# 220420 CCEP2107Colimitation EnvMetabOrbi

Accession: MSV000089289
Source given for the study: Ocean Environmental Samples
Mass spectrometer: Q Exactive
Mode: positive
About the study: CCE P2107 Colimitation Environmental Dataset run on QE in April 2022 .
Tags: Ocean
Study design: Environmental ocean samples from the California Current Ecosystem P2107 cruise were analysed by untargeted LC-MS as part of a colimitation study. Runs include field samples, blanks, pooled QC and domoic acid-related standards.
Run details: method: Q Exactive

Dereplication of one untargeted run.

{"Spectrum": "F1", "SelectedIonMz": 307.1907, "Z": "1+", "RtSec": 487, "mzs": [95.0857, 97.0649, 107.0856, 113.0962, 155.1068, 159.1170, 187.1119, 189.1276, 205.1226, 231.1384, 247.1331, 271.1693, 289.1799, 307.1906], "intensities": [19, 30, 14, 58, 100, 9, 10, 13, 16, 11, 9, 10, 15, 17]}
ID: Composition C18H27O4+; not identified further.

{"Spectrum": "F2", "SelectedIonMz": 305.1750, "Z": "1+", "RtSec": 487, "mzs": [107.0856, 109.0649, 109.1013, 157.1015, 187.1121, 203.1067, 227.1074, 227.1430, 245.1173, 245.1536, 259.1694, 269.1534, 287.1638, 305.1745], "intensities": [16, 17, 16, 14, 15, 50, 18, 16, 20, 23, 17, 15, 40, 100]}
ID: Composition C18H25O4+; not identified further.

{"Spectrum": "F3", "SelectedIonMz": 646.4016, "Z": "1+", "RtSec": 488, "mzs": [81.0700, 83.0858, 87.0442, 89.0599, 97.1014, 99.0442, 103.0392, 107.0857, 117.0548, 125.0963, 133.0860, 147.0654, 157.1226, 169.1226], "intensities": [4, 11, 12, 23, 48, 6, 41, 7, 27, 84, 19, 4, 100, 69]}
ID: C29H60NO14+; most likely C29H56O14 as [M+NH4]+. No structure assigned. Class: Carboxylic acids and derivatives.

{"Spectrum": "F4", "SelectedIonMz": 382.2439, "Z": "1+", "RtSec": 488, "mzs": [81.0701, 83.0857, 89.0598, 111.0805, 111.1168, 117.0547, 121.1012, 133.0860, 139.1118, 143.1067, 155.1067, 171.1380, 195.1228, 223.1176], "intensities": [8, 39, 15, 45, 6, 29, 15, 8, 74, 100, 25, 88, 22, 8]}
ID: C17H36NO8+; most likely C17H32O8 as [M+NH4]+. No structure assigned.

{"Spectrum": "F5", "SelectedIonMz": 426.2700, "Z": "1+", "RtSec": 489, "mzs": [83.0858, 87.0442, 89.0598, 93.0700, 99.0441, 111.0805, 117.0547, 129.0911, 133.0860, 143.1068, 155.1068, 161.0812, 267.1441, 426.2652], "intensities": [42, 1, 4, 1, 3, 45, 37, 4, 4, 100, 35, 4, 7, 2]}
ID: C19H40NO9+; most likely C19H36O9 as [M+NH4]+. No structure assigned.

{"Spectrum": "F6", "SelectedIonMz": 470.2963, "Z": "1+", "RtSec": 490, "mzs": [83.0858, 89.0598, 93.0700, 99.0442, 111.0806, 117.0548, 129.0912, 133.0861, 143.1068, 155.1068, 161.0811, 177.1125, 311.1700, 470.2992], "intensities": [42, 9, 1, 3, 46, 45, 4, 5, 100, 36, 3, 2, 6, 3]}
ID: C21H44NO10+; most likely C21H40O10 as [M+NH4]+. No structure assigned.
Chance of each structure for C21H40O10 [M+NH4]+: COC(=O)CCCCCCOCCOCCOCCOCCOCCOCC(=O)OC (in silico) (10%); other (90%)

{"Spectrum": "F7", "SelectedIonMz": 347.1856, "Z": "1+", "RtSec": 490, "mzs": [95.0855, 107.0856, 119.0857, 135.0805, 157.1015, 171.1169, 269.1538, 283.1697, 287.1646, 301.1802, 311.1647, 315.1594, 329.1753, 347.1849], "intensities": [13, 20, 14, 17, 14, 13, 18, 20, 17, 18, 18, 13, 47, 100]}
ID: Composition C20H27O5+; not identified further.

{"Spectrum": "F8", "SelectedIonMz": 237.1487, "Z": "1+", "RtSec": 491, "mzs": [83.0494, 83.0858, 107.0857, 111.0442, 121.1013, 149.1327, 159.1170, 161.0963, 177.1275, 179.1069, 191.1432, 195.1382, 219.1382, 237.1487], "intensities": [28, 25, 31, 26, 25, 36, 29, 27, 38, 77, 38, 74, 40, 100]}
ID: Composition C14H21O3+; not identified further.

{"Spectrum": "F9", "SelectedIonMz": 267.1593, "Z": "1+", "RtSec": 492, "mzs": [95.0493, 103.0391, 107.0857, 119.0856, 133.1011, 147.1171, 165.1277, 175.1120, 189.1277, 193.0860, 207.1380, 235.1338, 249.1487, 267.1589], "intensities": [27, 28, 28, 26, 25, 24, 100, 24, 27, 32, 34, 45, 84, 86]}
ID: Composition C15H23O4+; not identified further.

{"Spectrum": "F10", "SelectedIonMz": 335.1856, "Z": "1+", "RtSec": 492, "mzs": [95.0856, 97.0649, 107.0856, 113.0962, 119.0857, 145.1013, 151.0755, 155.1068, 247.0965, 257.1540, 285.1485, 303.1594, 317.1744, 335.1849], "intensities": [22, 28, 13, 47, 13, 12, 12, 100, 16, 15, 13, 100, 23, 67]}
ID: Composition C19H27O5+; not identified further.

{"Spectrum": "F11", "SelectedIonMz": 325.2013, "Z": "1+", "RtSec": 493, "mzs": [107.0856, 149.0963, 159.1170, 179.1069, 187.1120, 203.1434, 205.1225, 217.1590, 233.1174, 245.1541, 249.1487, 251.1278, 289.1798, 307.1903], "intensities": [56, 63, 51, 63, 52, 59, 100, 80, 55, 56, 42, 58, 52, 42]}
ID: Composition C18H29O5+; not identified further.

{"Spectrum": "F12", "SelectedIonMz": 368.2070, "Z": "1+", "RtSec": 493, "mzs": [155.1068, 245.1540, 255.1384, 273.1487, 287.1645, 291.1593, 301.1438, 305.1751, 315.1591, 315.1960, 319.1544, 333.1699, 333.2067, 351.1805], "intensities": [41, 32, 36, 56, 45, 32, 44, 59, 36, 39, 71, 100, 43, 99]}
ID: C19H30NO6+; most likely C19H26O6 as [M+NH4]+. No structure assigned.

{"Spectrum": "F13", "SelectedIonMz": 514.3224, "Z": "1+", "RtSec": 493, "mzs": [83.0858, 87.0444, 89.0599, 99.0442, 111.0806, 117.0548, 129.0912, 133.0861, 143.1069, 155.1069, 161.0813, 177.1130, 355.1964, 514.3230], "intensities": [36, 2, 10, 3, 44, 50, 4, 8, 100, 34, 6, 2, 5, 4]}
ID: C23H48NO11+; most likely C23H44O11 as [M+NH4]+. No structure assigned.

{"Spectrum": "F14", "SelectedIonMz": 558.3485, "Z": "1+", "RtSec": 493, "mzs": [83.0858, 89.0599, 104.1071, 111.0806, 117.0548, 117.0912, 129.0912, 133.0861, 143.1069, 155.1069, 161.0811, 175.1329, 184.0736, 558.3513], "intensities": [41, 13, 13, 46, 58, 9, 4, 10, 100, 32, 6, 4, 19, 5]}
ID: C25H52NO12+; most likely C25H48O12 as [M+NH4]+. No structure assigned. Class: Carboxylic acids and derivatives.

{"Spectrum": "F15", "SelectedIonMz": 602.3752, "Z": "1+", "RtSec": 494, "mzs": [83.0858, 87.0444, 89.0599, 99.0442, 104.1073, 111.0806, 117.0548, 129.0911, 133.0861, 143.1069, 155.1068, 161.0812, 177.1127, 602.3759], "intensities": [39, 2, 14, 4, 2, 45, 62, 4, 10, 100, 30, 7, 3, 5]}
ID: C27H56NO13+; most likely C27H52O13 as [M+NH4]+. No structure assigned. Class: Carboxylic acids and derivatives.

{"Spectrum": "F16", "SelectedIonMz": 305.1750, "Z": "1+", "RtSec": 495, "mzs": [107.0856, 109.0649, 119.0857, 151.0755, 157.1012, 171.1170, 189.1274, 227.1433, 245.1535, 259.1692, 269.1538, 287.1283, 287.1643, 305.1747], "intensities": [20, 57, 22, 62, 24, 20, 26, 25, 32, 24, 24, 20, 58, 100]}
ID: Composition C18H25O4+; not identified further.

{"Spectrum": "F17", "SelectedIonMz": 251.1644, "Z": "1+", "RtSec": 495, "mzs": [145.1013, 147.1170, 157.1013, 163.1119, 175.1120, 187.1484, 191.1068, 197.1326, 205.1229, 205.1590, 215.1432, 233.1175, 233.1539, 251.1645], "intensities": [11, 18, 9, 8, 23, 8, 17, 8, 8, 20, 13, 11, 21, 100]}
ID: C15H23O3+; most likely C15H22O3 as [M+H]+. No structure assigned.

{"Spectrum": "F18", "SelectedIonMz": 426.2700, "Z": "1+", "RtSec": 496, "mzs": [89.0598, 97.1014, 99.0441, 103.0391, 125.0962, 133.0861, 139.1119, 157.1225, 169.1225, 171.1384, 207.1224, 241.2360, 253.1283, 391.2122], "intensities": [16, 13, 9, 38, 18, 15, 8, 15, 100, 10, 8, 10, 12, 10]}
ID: C19H40NO9+; most likely C19H36O9 as [M+NH4]+. No structure assigned.

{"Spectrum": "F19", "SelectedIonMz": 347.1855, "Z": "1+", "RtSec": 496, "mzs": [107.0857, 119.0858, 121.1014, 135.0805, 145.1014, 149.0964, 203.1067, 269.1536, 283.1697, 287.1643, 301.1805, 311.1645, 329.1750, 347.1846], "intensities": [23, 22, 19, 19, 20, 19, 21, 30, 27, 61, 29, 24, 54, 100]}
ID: Composition C20H27O5+; not identified further.

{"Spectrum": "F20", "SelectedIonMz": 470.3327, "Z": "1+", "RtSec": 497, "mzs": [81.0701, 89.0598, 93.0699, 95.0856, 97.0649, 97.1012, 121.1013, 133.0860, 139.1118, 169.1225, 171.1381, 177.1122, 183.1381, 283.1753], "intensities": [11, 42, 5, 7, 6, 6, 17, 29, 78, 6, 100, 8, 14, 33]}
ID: C22H48NO9+; most likely C22H44O9 as [M+NH4]+. No structure assigned.

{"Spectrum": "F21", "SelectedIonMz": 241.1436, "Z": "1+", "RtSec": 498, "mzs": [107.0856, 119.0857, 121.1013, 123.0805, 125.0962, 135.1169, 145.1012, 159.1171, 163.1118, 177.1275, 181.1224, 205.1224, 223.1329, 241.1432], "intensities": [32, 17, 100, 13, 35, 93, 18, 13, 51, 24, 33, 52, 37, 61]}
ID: C13H21O4+; most likely C13H20O4 as [M+H]+. No structure assigned.

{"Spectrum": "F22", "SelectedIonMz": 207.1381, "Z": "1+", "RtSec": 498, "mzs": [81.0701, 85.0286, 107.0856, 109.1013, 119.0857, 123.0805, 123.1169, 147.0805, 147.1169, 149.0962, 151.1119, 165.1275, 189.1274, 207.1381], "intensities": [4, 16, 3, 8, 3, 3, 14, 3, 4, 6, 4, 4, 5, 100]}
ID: Composition C13H19O2+; not identified further.

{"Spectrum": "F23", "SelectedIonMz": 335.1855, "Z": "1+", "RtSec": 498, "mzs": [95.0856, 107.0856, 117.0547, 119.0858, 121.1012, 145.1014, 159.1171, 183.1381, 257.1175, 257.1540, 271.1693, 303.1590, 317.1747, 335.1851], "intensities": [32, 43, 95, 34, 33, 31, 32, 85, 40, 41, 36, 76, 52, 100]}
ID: Composition C19H27O5+; not identified further.

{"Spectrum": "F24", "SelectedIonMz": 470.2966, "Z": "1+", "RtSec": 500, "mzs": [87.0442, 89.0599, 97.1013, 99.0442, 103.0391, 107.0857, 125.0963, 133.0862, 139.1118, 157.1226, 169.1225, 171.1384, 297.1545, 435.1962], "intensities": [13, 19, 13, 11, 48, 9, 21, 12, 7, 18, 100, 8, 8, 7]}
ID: C21H44NO10+; most likely C21H40O10 as [M+NH4]+. No structure assigned. Class: Carboxylic acids and derivatives.

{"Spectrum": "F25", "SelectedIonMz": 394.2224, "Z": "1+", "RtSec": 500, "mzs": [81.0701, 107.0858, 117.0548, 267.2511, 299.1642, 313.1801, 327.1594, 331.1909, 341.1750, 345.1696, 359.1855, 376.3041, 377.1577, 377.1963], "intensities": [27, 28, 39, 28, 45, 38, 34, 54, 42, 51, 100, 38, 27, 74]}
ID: C21H32NO6+; most likely C21H28O6 as [M+NH4]+. No structure assigned.

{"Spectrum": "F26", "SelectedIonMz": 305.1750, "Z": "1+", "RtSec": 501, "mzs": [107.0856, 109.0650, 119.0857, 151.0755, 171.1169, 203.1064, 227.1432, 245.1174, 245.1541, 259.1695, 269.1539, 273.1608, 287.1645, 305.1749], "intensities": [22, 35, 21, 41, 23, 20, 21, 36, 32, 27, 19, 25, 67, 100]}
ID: Composition C18H25O4+; not identified further.

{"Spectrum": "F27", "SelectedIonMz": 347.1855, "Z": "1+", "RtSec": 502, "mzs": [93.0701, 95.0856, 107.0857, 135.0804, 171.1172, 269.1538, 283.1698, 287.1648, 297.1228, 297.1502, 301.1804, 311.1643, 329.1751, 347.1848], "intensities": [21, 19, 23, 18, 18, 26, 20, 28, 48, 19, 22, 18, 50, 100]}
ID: Composition C20H27O5+; not identified further.

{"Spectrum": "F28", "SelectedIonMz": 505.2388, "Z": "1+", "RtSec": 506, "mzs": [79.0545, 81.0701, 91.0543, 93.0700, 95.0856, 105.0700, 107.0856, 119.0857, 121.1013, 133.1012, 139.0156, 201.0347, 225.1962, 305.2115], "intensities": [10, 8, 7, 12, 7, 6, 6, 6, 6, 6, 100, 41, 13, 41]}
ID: Formula only (level 4): C23H35ClF2N4O4, [M+H]+.

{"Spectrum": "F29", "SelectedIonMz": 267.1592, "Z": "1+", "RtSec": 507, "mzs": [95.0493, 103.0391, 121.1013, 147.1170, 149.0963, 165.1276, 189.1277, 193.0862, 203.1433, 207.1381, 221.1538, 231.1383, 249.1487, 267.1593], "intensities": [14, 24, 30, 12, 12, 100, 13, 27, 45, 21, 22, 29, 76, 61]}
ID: Composition C15H23O4+; not identified further.

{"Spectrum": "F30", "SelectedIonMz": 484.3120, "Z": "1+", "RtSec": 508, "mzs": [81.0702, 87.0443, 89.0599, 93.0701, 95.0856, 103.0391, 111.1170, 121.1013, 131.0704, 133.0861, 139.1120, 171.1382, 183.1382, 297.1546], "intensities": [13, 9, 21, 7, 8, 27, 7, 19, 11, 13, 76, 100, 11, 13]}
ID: C22H46NO10+; most likely C22H42O10 as [M+NH4]+. No structure assigned.

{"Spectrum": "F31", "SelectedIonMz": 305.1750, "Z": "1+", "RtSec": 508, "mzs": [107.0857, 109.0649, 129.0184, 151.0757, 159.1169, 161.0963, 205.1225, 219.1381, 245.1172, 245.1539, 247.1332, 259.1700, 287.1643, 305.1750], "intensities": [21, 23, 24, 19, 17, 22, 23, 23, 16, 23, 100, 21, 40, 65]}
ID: Composition C18H25O4+; not identified further.

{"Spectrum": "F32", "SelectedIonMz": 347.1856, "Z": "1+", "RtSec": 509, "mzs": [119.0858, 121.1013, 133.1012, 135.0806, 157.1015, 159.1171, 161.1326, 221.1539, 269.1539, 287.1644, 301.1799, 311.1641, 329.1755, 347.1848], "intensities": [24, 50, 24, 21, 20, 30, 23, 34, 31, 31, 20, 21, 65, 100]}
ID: Composition C20H27O5+; not identified further.

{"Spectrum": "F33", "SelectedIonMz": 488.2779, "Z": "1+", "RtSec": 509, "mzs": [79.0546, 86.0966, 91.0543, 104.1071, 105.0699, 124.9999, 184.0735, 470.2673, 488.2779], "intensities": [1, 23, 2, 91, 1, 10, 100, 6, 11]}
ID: [M+H]+ of LPC 16:4, C24H42NO7P (rule-based lipid annotation).
